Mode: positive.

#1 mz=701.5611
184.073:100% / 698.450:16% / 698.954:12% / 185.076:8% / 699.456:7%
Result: Level 3: SM 34:2;O2 | C39H77N2O6P | [M+H]+. tR 600 s.
Assigned peaks: 184.073 C5H15NO4P+

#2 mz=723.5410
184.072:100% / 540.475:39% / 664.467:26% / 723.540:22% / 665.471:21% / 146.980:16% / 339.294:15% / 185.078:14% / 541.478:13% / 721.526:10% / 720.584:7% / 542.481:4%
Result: Composition C39H77N2NaO6P+; not identified further. Class: Sphingolipids. tR 605 s.
Assigned peaks: 723.540 C39H77N2NaO6P+ precursor; 664.467 C36H68NNaO6P+

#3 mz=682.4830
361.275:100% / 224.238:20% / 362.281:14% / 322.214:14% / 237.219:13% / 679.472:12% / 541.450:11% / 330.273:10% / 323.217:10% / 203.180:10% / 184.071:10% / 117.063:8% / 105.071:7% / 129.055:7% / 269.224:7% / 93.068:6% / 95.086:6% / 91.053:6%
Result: Likely formula C38H68NO7P ([M+H]+, ion C38H69NO7P+). tR 602 s.
Assigned peaks: 361.275 C23H37O3+; 269.224 C20H29+; 237.219 C16H29O+; 224.238 C15H30N+; 203.180 C15H23+; 184.071 C5H15NO4P+; 129.055 C6H9O3+; 95.086 C7H11+; 91.053 C7H7+

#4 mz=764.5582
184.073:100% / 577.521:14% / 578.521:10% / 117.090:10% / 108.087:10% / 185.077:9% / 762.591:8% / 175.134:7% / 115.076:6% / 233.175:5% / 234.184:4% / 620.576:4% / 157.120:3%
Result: ether phosphatidylcholine; PC O-36:6; C44H78NO7P; [M+H]+. tR 610 s.
Assigned peaks: 620.576 C43H74NO+; 578.521 C33H73NO4P+; 234.184 C15H24NO+; 233.175 C12H25O4+; 184.073 C5H15NO4P+; 117.090 C6H13O2+; 115.076 C6H11O2+

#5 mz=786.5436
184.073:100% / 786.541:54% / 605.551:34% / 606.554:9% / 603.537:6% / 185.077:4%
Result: Not annotated. tR 605 s.

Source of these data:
Source given for the study: food metagenome
MS platform: maXis
Sample: method: dilution 5x; material: spleen 6
Dataset: GFOP - subsets - Qemistree
Keywords: food, global foodomics
